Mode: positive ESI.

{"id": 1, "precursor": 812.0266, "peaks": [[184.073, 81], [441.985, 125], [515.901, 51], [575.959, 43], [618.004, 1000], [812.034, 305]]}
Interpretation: No annotation. tR 516 s.

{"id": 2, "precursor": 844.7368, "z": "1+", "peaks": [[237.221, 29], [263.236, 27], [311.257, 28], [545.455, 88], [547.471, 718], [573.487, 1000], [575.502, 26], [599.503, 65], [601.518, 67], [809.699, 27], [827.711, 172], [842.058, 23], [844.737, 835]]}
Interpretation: [M+NH4]+ of TG 50:4, C53H94O6 (rule-based lipid annotation). tR 593 s.
Fragment ions: 844.737 C53H98NO6+ (precursor); 827.711 C53H95O6+; 601.518 C39H69O4+; 599.503 C39H67O4+; 573.487 C37H65O4+; 547.471 C35H63O4+; 545.455 C35H61O4+

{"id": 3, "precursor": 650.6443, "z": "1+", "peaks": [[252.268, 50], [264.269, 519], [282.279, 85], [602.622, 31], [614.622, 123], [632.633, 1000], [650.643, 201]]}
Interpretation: Cer 18:1;O2/24:0, C42H83NO3, [M+H]+; ceramide by its class-specific fragments. tR 533 s.
Fragment ions: 650.643 C42H84NO3+ (precursor); 632.633 C42H82NO2+; 614.622 C42H80NO+; 282.279 C18H36NO+; 264.269 C18H34N+; 252.268 C17H34N+

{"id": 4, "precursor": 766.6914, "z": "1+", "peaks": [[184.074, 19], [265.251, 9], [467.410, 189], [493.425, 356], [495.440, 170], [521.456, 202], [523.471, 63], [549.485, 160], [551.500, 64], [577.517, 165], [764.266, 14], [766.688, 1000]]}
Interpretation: triacylglycerol; TG 44:1; C47H88O6; [M+NH4]+. tR 588 s.
Fragment ions: 766.688 C47H92NO6+ (precursor); 577.517 C37H69O4+; 549.485 C35H65O4+; 523.471 C33H63O4+; 521.456 C33H61O4+; 495.440 C31H59O4+; 493.425 C31H57O4+; 467.410 C29H55O4+

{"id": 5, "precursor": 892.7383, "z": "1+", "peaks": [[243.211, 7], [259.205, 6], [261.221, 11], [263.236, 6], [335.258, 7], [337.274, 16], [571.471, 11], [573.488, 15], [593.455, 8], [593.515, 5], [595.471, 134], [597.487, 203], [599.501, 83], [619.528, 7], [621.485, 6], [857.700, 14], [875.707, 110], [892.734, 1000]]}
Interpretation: Lipid: TG 54:8 (C57H94O6, [M+NH4]+). tR 580 s.
Fragment ions: 892.734 C57H98NO6+ (precursor); 857.700 C57H93O5+; 599.501 C39H67O4+; 597.487 C39H65O4+; 595.471 C39H63O4+; 593.455 C39H61O4+; 573.488 C37H65O4+; 571.471 C37H63O4+; 337.274 C21H37O3+; 261.221 C18H29O+

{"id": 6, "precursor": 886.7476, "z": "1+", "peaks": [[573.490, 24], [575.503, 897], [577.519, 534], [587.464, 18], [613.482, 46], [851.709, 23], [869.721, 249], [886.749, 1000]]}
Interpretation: Tentative composition C55H100NO7+. tR 586 s.
Fragment ions: 886.749 C55H100NO7+ (precursor); 869.721 C55H97O7+; 613.482 C39H65O5+; 577.519 C37H69O4+; 575.503 C37H67O4+

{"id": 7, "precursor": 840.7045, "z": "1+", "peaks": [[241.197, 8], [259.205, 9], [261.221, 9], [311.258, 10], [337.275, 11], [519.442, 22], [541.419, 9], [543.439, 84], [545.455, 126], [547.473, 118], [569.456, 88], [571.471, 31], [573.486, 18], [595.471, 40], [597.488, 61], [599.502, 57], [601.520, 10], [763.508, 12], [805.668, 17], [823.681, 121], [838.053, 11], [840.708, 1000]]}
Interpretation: triacylglycerol; TG 50:6; C53H90O6; [M+NH4]+. Only the total of carbons and double bonds is known. tR 573 s.
Fragment ions: 840.708 C53H94NO6+ (precursor); 823.681 C53H91O6+; 805.668 C53H89O5+; 601.520 C39H69O4+; 599.502 C39H67O4+; 597.488 C39H65O4+; 595.471 C39H63O4+; 573.486 C37H65O4+; 571.471 C37H63O4+; 569.456 C37H61O4+; 547.473 C35H63O4+; 545.455 C35H61O4+; 543.439 C35H59O4+; 519.442 C33H59O4+; 337.275 C21H37O3+; 311.258 C19H35O3+; 261.221 C18H29O+; 259.205 C18H27O+

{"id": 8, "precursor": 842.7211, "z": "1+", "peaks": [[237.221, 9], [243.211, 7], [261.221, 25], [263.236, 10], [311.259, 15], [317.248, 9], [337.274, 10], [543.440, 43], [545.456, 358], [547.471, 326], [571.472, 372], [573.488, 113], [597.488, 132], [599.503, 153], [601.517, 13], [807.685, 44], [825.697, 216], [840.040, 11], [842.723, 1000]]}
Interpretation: triacylglycerol; TG 50:5; C53H92O6; [M+NH4]+. tR 582 s.
Fragment ions: 842.723 C53H96NO6+ (precursor); 825.697 C53H93O6+; 807.685 C53H91O5+; 599.503 C39H67O4+; 597.488 C39H65O4+; 573.488 C37H65O4+; 571.472 C37H63O4+; 547.471 C35H63O4+; 545.456 C35H61O4+; 543.440 C35H59O4+; 311.259 C19H35O3+; 261.221 C18H29O+

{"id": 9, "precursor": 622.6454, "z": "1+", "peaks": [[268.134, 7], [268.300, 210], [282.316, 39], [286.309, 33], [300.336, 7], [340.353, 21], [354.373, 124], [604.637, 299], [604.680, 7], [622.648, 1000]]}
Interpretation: C41H84NO2+; most likely C41H83NO2 as [M+H]+. No structure assigned. Likely class: Fatty Acyls. tR 545 s.
Fragment ions: 622.648 C41H84NO2+ (precursor); 604.637 C41H82NO+; 354.373 C23H48NO+; 282.316 C19H40N+; 268.300 C18H38N+
Chance of each structure for C41H83NO2 [M+H]+: 0.19 CCCCCCCCCCCCCCCCCCCCCCC(=O)NC(C)C(O)CCCCCCCCCCCCCCC (in silico); 0.81 something else

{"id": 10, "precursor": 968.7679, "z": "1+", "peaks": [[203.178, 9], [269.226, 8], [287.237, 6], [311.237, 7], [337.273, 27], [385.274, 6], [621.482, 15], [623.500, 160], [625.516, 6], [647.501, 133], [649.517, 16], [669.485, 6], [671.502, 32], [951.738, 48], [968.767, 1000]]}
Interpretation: Level 3: TG 60:12 | C63H98O6 | [M+NH4]+. tR 589 s.
Fragment ions: 968.767 C63H102NO6+ (precursor); 671.502 C45H67O4+; 649.517 C43H69O4+; 647.501 C43H67O4+; 623.500 C41H67O4+; 337.273 C21H37O3+; 311.237 C22H31O+; 269.226 C20H29+

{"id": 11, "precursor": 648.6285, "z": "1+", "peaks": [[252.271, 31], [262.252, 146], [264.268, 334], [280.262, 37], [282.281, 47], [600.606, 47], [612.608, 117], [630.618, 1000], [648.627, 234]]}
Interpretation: Lipid: Cer 42:2;O2 (C42H81NO3, [M+H]+). Sum composition; the individual chains are not resolved. tR 511 s.
Fragment ions: 648.627 C42H82NO3+ (precursor); 630.618 C42H80NO2+; 612.608 C42H78NO+; 600.606 C41H78NO+; 264.268 C18H34N+; 262.252 C18H32N+

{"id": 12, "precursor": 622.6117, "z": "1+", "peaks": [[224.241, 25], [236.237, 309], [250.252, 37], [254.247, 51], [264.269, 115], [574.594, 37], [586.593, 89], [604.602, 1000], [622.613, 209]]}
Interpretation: C40H80NO3+; most likely C40H79NO3 as [M+H]+. No structure assigned. tR 510 s.
Fragment ions: 622.613 C40H80NO3+ (precursor); 604.602 C40H78NO2+; 586.593 C40H76NO+; 264.269 C18H34N+; 254.247 C16H32NO+; 236.237 C16H30N+

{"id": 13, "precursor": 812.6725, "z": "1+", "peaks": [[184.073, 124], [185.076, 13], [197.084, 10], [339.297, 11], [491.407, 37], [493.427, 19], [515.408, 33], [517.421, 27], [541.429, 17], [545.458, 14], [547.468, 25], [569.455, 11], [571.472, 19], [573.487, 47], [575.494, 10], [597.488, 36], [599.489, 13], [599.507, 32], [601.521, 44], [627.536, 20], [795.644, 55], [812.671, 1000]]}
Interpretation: [M+NH4]+ of TG 48:6, C51H86O6 (rule-based lipid annotation). tR 560 s.
Fragment ions: 812.671 C51H90NO6+ (precursor); 627.536 C41H71O4+; 601.521 C39H69O4+; 599.489 C38H65NO4+•; 597.488 C39H65O4+; 573.487 C37H65O4+; 571.472 C37H63O4+; 569.455 C37H61O4+; 545.458 C35H61O4+; 515.408 C33H55O4+; 491.407 C31H55O4+

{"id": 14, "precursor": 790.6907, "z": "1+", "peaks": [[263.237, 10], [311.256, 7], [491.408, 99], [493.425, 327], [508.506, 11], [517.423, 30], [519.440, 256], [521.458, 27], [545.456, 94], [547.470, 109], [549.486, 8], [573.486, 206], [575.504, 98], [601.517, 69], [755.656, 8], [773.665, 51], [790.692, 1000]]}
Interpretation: triacylglycerol; TG 46:3; C49H88O6; [M+NH4]+. tR 575 s.
Fragment ions: 790.692 C49H92NO6+ (precursor); 773.665 C49H89O6+; 601.517 C39H69O4+; 575.504 C37H67O4+; 573.486 C37H65O4+; 547.470 C35H63O4+; 545.456 C35H61O4+; 521.458 C33H61O4+; 519.440 C33H59O4+; 517.423 C33H57O4+; 493.425 C31H57O4+; 491.408 C31H55O4+

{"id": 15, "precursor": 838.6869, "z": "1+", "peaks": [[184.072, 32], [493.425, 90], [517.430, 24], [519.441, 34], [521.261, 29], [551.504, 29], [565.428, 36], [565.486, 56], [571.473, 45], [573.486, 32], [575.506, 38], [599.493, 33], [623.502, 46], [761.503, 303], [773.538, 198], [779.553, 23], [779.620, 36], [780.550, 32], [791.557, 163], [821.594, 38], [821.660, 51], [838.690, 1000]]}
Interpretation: Lipid: TG 50:7 (C53H88O6, [M+NH4]+). tR 571 s.
Fragment ions: 838.690 C53H92NO6+ (precursor); 779.620 C50H83O6+; 623.502 C41H67O4+; 599.493 C38H65NO4+•; 573.486 C37H65O4+; 571.473 C37H63O4+; 565.486 C38H63NO2+•; 551.504 C35H67O4+; 519.441 C33H59O4+; 493.425 C31H57O4+

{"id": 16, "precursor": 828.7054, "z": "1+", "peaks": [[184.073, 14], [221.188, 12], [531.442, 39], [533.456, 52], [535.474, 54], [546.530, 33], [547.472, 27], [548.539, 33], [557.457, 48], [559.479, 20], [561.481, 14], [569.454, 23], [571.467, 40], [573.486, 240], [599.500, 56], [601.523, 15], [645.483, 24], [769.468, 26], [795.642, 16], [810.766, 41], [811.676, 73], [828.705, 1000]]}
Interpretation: Lipid: TG 49:5 (C52H90O6, [M+NH4]+). Sum composition; the individual chains are not resolved. tR 578 s.
Fragment ions: 828.705 C52H94NO6+ (precursor); 573.486 C37H65O4+; 569.454 C37H61O4+; 557.457 C36H61O4+; 548.539 C36H70NO2+; 547.472 C35H63O4+; 535.474 C34H63O4+; 533.456 C34H61O4+; 531.442 C34H59O4+

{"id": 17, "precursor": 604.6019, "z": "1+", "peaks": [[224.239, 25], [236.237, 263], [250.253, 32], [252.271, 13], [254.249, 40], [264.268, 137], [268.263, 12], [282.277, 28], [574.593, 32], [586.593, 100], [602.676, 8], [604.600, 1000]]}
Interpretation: The ion is C40H78NO2+. tR 510 s.
Fragment ions: 604.600 C40H78NO2+ (precursor); 586.593 C40H76NO+; 574.593 C39H76NO+; 268.263 C17H34NO+; 264.268 C18H34N+; 254.249 C16H32NO+; 250.253 C17H32N+; 236.237 C16H30N+

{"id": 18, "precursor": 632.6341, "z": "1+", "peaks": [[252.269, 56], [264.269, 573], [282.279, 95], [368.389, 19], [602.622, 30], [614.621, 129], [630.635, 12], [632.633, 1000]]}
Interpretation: The ion is C42H82NO2+. tR 535 s.
Fragment ions: 632.633 C42H82NO2+ (precursor); 614.621 C42H80NO+; 602.622 C41H80NO+; 282.279 C18H36NO+; 264.269 C18H34N+; 252.269 C17H34N+

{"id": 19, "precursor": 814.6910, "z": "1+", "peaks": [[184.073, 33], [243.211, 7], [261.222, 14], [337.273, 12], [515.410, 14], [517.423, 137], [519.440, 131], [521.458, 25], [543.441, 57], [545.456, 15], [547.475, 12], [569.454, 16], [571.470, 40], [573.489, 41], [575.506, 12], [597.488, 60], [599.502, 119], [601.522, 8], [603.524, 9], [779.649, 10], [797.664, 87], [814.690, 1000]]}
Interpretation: Lipid: TG 48:5 (C51H88O6, [M+NH4]+). tR 568 s.
Fragment ions: 814.690 C51H92NO6+ (precursor); 797.664 C51H89O6+; 599.502 C39H67O4+; 597.488 C39H65O4+; 573.489 C37H65O4+; 571.470 C37H63O4+; 569.454 C37H61O4+; 545.456 C35H61O4+; 543.441 C35H59O4+; 521.458 C33H61O4+; 519.440 C33H59O4+; 517.423 C33H57O4+; 515.410 C33H55O4+; 337.273 C21H37O3+; 261.222 C18H29O+; 243.211 C18H27+

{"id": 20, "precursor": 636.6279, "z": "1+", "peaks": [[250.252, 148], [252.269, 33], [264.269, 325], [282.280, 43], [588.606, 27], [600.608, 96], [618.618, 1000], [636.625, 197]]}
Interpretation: Lipid: Cer 41:1;O2 (C41H81NO3, [M+H]+). tR 522 s.
Fragment ions: 636.625 C41H82NO3+ (precursor); 618.618 C41H80NO2+; 600.608 C41H78NO+; 282.280 C18H36NO+; 264.269 C18H34N+; 250.252 C17H32N+

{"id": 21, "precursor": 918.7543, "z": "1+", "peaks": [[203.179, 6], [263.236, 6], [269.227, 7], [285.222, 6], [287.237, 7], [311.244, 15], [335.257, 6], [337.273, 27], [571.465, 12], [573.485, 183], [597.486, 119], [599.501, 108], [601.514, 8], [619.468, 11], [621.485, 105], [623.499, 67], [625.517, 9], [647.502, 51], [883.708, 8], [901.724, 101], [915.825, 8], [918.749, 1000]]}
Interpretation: Lipid: TG 56:9 (C59H96O6, [M+NH4]+). tR 589 s.
Fragment ions: 918.749 C59H100NO6+ (precursor); 901.724 C59H97O6+; 647.502 C43H67O4+; 625.517 C41H69O4+; 621.485 C41H65O4+; 599.501 C39H67O4+; 597.486 C39H65O4+; 573.485 C37H65O4+; 337.273 C21H37O3+

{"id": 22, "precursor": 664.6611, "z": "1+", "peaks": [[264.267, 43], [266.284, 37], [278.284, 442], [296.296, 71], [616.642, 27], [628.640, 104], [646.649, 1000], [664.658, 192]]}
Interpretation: C43H86NO3+; most likely C43H85NO3 as [M+H]+. No structure assigned. tR 540 s.
Fragment ions: 664.658 C43H86NO3+ (precursor); 646.649 C43H84NO2+; 628.640 C43H82NO+; 296.296 C19H38NO+; 278.284 C19H36N+; 264.267 C18H34N+

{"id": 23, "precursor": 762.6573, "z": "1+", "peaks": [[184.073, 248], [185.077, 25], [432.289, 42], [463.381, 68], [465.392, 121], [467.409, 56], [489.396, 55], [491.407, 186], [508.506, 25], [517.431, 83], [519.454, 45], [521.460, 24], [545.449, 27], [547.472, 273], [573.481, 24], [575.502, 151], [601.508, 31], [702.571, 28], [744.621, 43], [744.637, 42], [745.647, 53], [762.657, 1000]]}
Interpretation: Lipid: TG 44:3 (C47H84O6, [M+NH4]+). tR 560 s.
Fragment ions: 762.657 C47H88NO6+ (precursor); 601.508 C38H67NO4+•; 575.502 C37H67O4+; 547.472 C35H63O4+; 508.506 C33H66NO2+; 489.396 C31H53O4+; 467.409 C29H55O4+; 465.392 C29H53O4+

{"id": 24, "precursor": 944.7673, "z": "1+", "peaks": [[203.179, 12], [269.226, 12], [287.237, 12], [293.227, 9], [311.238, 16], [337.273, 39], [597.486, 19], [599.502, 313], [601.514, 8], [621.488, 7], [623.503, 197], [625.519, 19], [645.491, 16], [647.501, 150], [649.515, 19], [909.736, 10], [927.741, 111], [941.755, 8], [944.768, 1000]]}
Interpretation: Lipid: TG 58:10 (C61H98O6, [M+NH4]+). tR 594 s.
Fragment ions: 944.768 C61H102NO6+ (precursor); 927.741 C61H99O6+; 647.501 C43H67O4+; 625.519 C41H69O4+; 623.503 C41H67O4+; 599.502 C39H67O4+; 597.486 C39H65O4+; 337.273 C21H37O3+; 311.238 C22H31O+

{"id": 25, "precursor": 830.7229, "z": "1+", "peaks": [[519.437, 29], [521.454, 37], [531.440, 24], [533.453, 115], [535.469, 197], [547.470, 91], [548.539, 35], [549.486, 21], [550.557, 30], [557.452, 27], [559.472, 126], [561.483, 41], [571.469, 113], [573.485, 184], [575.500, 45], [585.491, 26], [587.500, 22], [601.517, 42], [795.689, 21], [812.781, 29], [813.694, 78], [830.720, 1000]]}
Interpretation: [M+NH4]+ of TG 49:4, C52H92O6 (rule-based lipid annotation). Only the total of carbons and double bonds is known. tR 590 s.
Fragment ions: 830.720 C52H96NO6+ (precursor); 813.694 C52H93O6+; 795.689 C52H91O5+; 601.517 C39H69O4+; 587.500 C38H67O4+; 573.485 C37H65O4+; 571.469 C37H63O4+; 559.472 C36H63O4+; 550.557 C36H72NO2+; 549.486 C35H65O4+; 548.539 C36H70NO2+; 547.470 C35H63O4+; 531.440 C34H59O4+; 521.454 C33H61O4+

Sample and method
Source given for the study: Homo sapiens/Rattus norvegicus
Study design: Plasma from obese breast cancer survivors in a clinical weight loss study (low carbohydrate or low fat diet) was profiled by LC-MS, alongside rat plasma and mammary fat pad tissue from a parallel weight loss model.
Method: QTOF positive mode
Title: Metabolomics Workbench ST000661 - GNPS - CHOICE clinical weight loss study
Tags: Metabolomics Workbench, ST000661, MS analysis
